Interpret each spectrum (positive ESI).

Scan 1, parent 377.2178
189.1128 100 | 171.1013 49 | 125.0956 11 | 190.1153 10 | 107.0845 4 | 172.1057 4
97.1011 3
Ion formula C18H33O8+; adduct and structure open. It comes off at 190 s.
Annotated peaks: 189.1128 C9H17O4+; 171.1013 C9H15O3+; 125.0956 C8H13O+

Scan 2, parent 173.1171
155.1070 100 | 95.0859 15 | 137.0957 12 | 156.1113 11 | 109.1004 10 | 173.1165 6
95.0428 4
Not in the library, but it fragments like delta-Decalactone (CCCCCC1CCCC(=O)O1) offset by +1.9793 = +O -CH2. Likely C9H16O3, observed as [M+H]+. Treat the relationship as a lead only. It comes off at 226 s.
Annotated peaks: 173.1165 C9H17O3+ precursor; 155.1070 C9H15O2+ (loss of H2O); 137.0957 C9H13O+ (loss of 2 H2O); 109.1004 C8H13+ (loss of CH2O2 + H2O); 95.0859 C7H11+ (loss of C2H6O3)

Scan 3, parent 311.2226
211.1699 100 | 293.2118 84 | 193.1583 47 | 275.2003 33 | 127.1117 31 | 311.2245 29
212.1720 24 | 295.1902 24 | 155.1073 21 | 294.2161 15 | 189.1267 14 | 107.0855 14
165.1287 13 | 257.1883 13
Ion formula C18H31O4+; adduct and structure open. It comes off at 232 s.
Annotated peaks: 295.1902 C17H27O4+ (loss of CH4); 293.2118 C18H29O3+ (loss of H2O); 275.2003 C18H27O2+ (loss of 2 H2O); 257.1883 C18H25O+ (loss of 3 H2O); 211.1699 C13H23O2+; 193.1583 C13H21O+; 155.1073 C9H15O2+; 127.1117 C8H15O+; 107.0855 C8H11+

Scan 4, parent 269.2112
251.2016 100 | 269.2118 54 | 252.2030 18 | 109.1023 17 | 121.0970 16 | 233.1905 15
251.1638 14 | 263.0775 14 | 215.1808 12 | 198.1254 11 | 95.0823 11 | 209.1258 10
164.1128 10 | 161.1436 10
Ion formula C16H29O3+; adduct and structure open. It comes off at 280 s.
Annotated peaks: 269.2118 C16H29O3+ precursor; 251.2016 C16H27O2+ (loss of H2O); 233.1905 C16H25O+ (loss of 2 H2O); 215.1808 C16H23+ (loss of 3 H2O)

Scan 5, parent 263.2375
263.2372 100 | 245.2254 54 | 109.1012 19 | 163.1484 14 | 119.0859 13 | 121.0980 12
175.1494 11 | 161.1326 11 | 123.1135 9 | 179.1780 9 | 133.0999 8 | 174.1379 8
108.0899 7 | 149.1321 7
Ion formula C18H31O+; adduct and structure open. It comes off at 444 s.
Annotated peaks: 263.2372 C18H31O+ precursor; 245.2254 C18H29+ (loss of H2O); 163.1484 C12H19+; 161.1326 C12H17+; 149.1321 C11H17+; 119.0859 C9H11+; 109.1012 C8H13+

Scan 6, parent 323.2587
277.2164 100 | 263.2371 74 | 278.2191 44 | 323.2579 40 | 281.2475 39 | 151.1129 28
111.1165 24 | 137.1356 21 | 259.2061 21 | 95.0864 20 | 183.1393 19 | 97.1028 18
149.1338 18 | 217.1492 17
Ion formula C20H35O3+; adduct and structure open. It comes off at 445 s.
Annotated peaks: 323.2579 C20H35O3+ precursor; 281.2475 C18H33O2+ (loss of C2H2O); 277.2164 C18H29O2+ (loss of C2H6O); 263.2371 C18H31O+ (loss of C2H4O2); 259.2061 C18H27O+ (loss of C2H8O2); 111.1165 C8H15+; 95.0864 C7H11+

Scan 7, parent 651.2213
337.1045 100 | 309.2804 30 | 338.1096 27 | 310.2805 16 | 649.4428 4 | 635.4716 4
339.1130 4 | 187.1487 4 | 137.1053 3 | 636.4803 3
Ion formula C36H36NaO10+; adduct and structure open. It comes off at 467 s.
Annotated peaks: 337.1045 C18H18NaO5+

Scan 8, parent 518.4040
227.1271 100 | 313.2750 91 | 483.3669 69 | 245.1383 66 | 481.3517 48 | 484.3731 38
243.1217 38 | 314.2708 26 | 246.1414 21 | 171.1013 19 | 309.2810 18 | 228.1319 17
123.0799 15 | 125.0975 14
Ion formula C28H56NO7+; adduct and structure open. It comes off at 473 s.
Annotated peaks: 483.3669 C28H51O6+ (loss of H2O + NH3); 314.2708 C18H36NO3+; 313.2750 C19H37O3+; 245.1383 C12H21O5+; 243.1217 C12H19O5+; 227.1271 C12H19O4+; 171.1013 C9H15O3+; 123.0799 C8H11O+

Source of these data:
Organism or sample type: Homo sapiens
Acquired on: maXis
Preparation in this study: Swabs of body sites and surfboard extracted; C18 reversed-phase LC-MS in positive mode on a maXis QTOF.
Sample metadata: material: skin swab: Naval; method: C18 reversed phase, positive mode, maXis
Data set: Surferbiome Ireland
MassIVE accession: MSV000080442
